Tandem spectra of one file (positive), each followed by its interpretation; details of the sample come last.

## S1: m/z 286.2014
(81.0701 23) = C6H9+
(90.0550 100) = C3H8NO2+
(93.0700 8) = C7H9+
(95.0856 35) = C7H11+
(98.0237 8) = C4H4NO2+
(107.0856 7) = C8H11+
(109.0649 6) = C7H9O+
(109.1013 11) = C8H13+
(116.0342 12) = C4H6NO3+
(119.0856 8) = C9H11+
(121.1012 6)
(124.0758 17) = C7H10NO+
(125.0961 14) = C8H13O+
(133.1012 7) = C10H13+
(135.0806 19) = C9H11O+
(135.1167 6) = C10H15+
(137.1325 8) = C10H17+
(142.0500 7) = C6H8NO3+
(153.0913 6) = C9H13O2+
(161.1327 12) = C12H17+
(163.0754 12)
(179.1430 8) = C12H19O+
(181.0863 9)
(191.1429 6) = C13H19O+
(208.1698 70) = C13H22NO+
(209.1174 17) = C12H17O3+
(233.1537 8) = C15H21O2+
(237.1123 41)
(250.1802 31) = C15H24NO2+
(251.1646 16) = C15H23O3+
(255.1229 24)
(268.1912 58) = C15H26NO3+
(269.1390 10)
(269.1750 13) = C15H25O4+
(273.1337 8)
(286.2032 10) = precursor
Call: Composition C15H28NO4+; not identified further. tR 8.3 min.

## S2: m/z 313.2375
(79.0545 14) = C6H7+
(81.0701 33) = C6H9+
(85.1013 100) = C6H13+
(91.0542 12) = C7H7+
(93.0700 24) = C7H9+
(95.0856 45) = C7H11+
(97.0649 13) = C6H9O+
(97.1012 14) = C7H13+
(99.0805 13) = C6H11O+
(105.0700 15) = C8H9+
(107.0856 24) = C8H11+
(109.0649 13) = C7H9O+
(109.1013 19) = C8H13+
(111.0804 14) = C7H11O+
(113.0961 97) = C7H13O+
(119.0856 14) = C9H11+
(121.1012 43)
(125.0960 13) = C8H13O+
(131.0857 9) = C10H11+
(133.1013 10) = C10H13+
(135.1170 11) = C10H15+
(139.1118 29) = C9H15O+
(140.1069 9)
(141.1274 15) = C9H17O+
(147.1168 23) = C11H15+
(149.0962 19) = C10H13O+
(151.1117 9) = C10H15O+
(155.1067 24) = C9H15O2+
(159.1176 9) = C12H15+
(161.1328 9) = C12H17+
(165.1274 30) = C11H17O+
(167.1069 17) = C10H15O2+
(183.1381 23) = C11H19O2+
(185.1175 17) = C10H17O3+
(277.2163 60) = C18H29O2+
(295.2268 90) = C18H31O3+
Call: Composition C18H33O4+; not identified further. tR 8.3 min.
Structure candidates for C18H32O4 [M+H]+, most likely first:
- 10,12-dioxooctadecanoic acid, CCCCCCC(=O)CC(=O)CCCCCCCCC(=O)O, p=0.13
- not listed, p=0.87

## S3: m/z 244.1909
(81.0700 7) = C6H9+
(83.0856 8) = C6H11+
(93.0699 7) = C7H9+
(95.0855 4) = C7H11+
(97.0648 4) = C6H9O+
(107.0855 6) = C8H11+
(109.1012 3)
(111.0804 4)
(121.1012 4)
(135.1168 3)
(149.1326 30) = C11H17+
(159.1169 6) = C12H15+
(166.1591 21) = C11H20N+
(167.1431 14) = C11H19O+
(177.1274 4) = C12H17O+
(184.1696 6) = C11H22NO+
(194.1540 10) = C12H20NO+
(212.1645 100) = C12H22NO2+
Call: Likely formula C13H25NO3 ([M+H]+, ion C13H26NO3+). Likely class: Fatty Acyls. tR 8.4 min.

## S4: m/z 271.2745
(81.0701 4)
(95.0856 6) = C7H11+
(105.0699 3)
(107.0856 5) = C8H11+
(109.1013 14) = C8H13+
(119.0855 4)
(121.1013 4)
(123.1169 4)
(127.1118 22) = C8H15O+
(133.1013 7) = C10H13+
(135.1169 4)
(147.1169 21) = C11H15+
(149.1328 4) = C11H17+
(161.1326 6)
(173.1363 3)
(203.1796 13)
(236.1729 3)
(240.2324 100) = C15H30NO+
(253.1613 11)
(254.2481 14) = C16H32NO+
(271.2745 34) = precursor
Call: Likely formula C16H34N2O ([M+H]+, ion C16H35N2O+). tR 8.4 min.
Structure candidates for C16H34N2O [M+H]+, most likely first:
- N-[3-(methylamino)propyl]dodecanamide, CCCCCCCCCCCC(=O)NCCCNC, p=0.10
- N-(3-aminopropyl)-N-methyldodecanamide, CCCCCCCCCCCC(=O)N(C)CCCN, p=0.04
- not listed, p=0.86

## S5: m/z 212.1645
(79.0544 7) = C6H7+
(81.0701 24) = C6H9+
(83.0491 3)
(83.0857 32) = C6H11+
(86.0602 4) = C4H8NO+
(91.0541 3)
(93.0700 24) = C7H9+
(95.0857 11) = C7H11+
(96.0810 5) = C6H10N+
(96.0888 3)
(97.0648 10) = C6H9O+
(97.1014 4) = C7H13+
(100.0758 9) = C5H10NO+
(107.0856 19) = C8H11+
(109.1013 8) = C8H13+
(110.0963 3) = C7H12N+
(111.0805 11) = C7H11O+
(114.0913 8) = C6H12NO+
(121.1013 11)
(123.1167 4) = C9H15+
(124.1120 3) = C8H14N+
(125.0960 4) = C8H13O+
(125.1324 3) = C9H17+
(128.1069 3)
(135.1169 5) = C10H15+
(149.1327 54) = C11H17+
(150.0633 7)
(156.1019 4) = C8H14NO2+
(159.1169 10) = C12H15+
(166.1592 73) = C11H20N+
(167.1432 18) = C11H19O+
(177.1271 4) = C12H17O+
(184.1697 14) = C11H22NO+
(194.1530 12)
(195.1382 3) = C12H19O2+
(212.1644 100) = precursor
Call: Composition C12H22NO2+; not identified further. tR 8.4 min.

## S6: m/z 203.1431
(81.0699 2) = C6H9+
(83.0856 2) = C6H11+
(85.0650 3) = C5H9O+
(91.0543 2) = C7H7+
(93.0700 2) = C7H9+
(95.0495 2) = C6H7O+
(95.0854 3) = C7H11+
(97.1011 2) = C7H13+
(105.0699 6) = C8H9+
(107.0856 4) = C8H11+
(109.0648 2) = C7H9O+
(111.0807 2) = C7H11O+
(119.0857 7) = C9H11+
(121.1013 3)
(128.0621 2)
(129.0697 2) = C10H9+
(131.0856 3) = C10H11+
(133.1013 8) = C10H13+
(142.0777 2)
(143.0856 17) = C11H11+
(145.1012 9) = C11H13+
(147.0807 3) = C10H11O+
(147.1170 8) = C11H15+
(157.1014 12) = C12H13+
(159.1172 5) = C12H15+
(160.0887 4) = C11H12O+•
(161.0962 25) = C11H13O+
(161.1324 7) = C12H17+
(170.1088 4) = C13H14+•
(175.1121 7) = C12H15O+
(175.1483 11) = C13H19+
(185.0965 3)
(185.1325 11) = C14H17+
(187.1119 8) = C13H15O+
(188.1198 3) = C13H16O+•
(203.1433 100) = precursor
Call: Composition C14H19O+; not identified further. tR 8.4 min.

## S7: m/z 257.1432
(81.0701 5) = C6H9+
(85.0650 5) = C5H9O+
(86.0351 5)
(95.0857 6) = C7H11+
(99.0442 3)
(102.0122 19)
(102.9961 3)
(107.0855 3)
(109.1013 5) = C8H13+
(119.0855 4) = C9H11+
(121.1012 4)
(123.0804 3)
(137.0962 3)
(145.0180 100)
(147.1167 4)
(197.1324 3)
(199.1483 10)
(221.1537 4)
(239.1606 4)
(257.1428 85) = precursor
Call: Likely formula C11H20N4OS ([M+H]+, ion C11H21N4OS+). tR 8.5 min.

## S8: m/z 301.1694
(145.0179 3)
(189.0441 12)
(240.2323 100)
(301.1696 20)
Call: No annotation. tR 8.5 min.

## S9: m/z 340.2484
(81.0700 9) = C6H9+
(84.0809 9)
(85.0649 7) = C5H9O+
(93.0699 10) = C7H9+
(95.0855 16) = C7H11+
(107.0856 12) = C8H11+
(109.1012 15) = C8H13+
(119.0856 15) = C9H11+
(121.0648 11) = C8H9O+
(121.1012 10)
(130.0863 31)
(133.1012 20) = C10H13+
(135.1168 7) = C10H15+
(137.0962 14) = C9H13O+
(145.0648 12) = C10H9O+
(151.1119 13) = C10H15O+
(154.1227 34) = C9H16NO+
(159.1167 6) = C12H15+
(161.0962 43) = C11H13O+
(168.1384 50) = C10H18NO+
(172.1333 22) = C9H18NO2+
(179.1066 21) = C11H15O2+
(181.1223 34) = C11H17O2+
(186.1489 33) = C10H20NO2+
(193.1222 7) = C12H17O2+
(209.1171 36) = C12H17O3+
(227.1793 11) = C17H23+
(229.1591 8) = C16H21O+
(245.1903 13) = C17H25O+
(269.1900 18) = C19H25O+
(287.1654 7)
(287.2004 100) = C19H27O2+
(305.1749 19)
(305.2113 41) = C19H29O3+
(322.2387 8) = C19H32NO3+
(323.1853 10)
Call: Composition C19H34NO4+; not identified further. tR 8.6 min.

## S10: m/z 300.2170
(81.0702 15) = C6H9+
(83.0493 20) = C5H7O+
(93.0700 19) = C7H9+
(95.0856 21) = C7H11+
(99.0442 37) = C5H7O2+
(100.1122 30)
(101.0599 30) = C5H9O2+
(107.0856 23) = C8H11+
(109.0651 15) = C7H9O+
(109.1014 17) = C8H13+
(111.0442 28) = C6H7O2+
(121.1014 19)
(123.0805 44)
(129.0548 25) = C6H9O3+
(135.1168 23) = C10H15+
(136.1202 14)
(137.0962 16) = C9H13O+
(142.1592 100)
(145.1015 15) = C11H13+
(147.1167 15) = C11H15+
(149.0961 15) = C10H13O+
(153.1271 15) = C10H17O+
(154.1311 17)
(183.1013 15) = C10H15O3+
(195.1017 36)
(205.1229 17) = C13H17O2+
(223.1322 22) = C13H19O3+
(233.1538 20) = C15H21O2+
(247.1338 18)
(247.1691 17) = C16H23O2+
(251.1646 22) = C15H23O3+
(265.1236 21)
(265.1441 40)
(265.1800 21) = C16H25O3+
(283.1296 15)
(283.1558 14)
Call: Composition C16H30NO4+; not identified further. tR 8.6 min.

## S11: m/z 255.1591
(93.0700 5) = C7H9+
(95.0856 7) = C7H11+
(107.0856 4) = C8H11+
(109.1013 16) = C8H13+
(111.0806 5) = C7H11O+
(125.0962 4) = C8H13O+
(135.0806 5) = C9H11O+
(137.0962 6) = C9H13O+
(139.0754 14) = C8H11O2+
(149.1326 12) = C11H17+
(151.1483 10) = C11H19+
(167.1432 8) = C11H19O+
(191.1432 4) = C13H19O+
(193.1588 4)
(195.1381 100) = C12H19O2+
(255.1597 11) = precursor
Call: Composition C14H23O4+; not identified further. tR 8.6 min.

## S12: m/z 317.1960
(81.0701 14) = C6H9+
(83.0493 24) = C5H7O+
(85.0650 8) = C5H9O+
(93.0700 19) = C7H9+
(95.0856 23) = C7H11+
(97.0650 18) = C6H9O+
(99.0441 11) = C5H7O2+
(101.0598 88) = C5H9O2+
(107.0857 20) = C8H11+
(109.0650 11) = C7H9O+
(109.1014 14) = C8H13+
(111.0442 100) = C6H7O2+
(111.0804 10) = C7H11O+
(119.0856 12) = C9H11+
(121.1013 9)
(123.0806 8)
(129.0547 93) = C6H9O3+
(133.1011 10) = C10H13+
(135.0807 8) = C9H11O+
(135.1169 60) = C10H15+
(137.0599 25) = C8H9O2+
(138.0632 19)
(145.1013 8) = C11H13+
(147.0653 66) = C6H11O4+
(147.1171 12) = C11H15+
(153.1275 78) = C10H17O+
(159.1169 8) = C12H15+
(163.1120 12) = C11H15O+
(171.1171 9) = C13H15+
(171.1381 46) = C10H19O2+
(173.1325 10) = C13H17+
(215.1436 12) = C15H19O+
(217.1592 15) = C15H21O+
(257.1902 30)
(281.1742 15) = C16H25O4+
(299.2027 39)
Call: Likely formula C16H28O6 ([M+H]+, ion C16H29O6+). tR 8.6 min.

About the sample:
Source given for the study: environmental samples
MS platform: Q Exactive
Preparation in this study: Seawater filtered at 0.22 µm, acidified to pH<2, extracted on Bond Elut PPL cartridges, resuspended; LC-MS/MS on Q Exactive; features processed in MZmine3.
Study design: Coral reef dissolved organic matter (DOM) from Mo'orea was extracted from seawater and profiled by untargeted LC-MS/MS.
Method: Q Exactive LC-MS/MS, PPL extract
Material: seawater DOM (PPL extract)
Setting: coral reef, Mo'orea
Study: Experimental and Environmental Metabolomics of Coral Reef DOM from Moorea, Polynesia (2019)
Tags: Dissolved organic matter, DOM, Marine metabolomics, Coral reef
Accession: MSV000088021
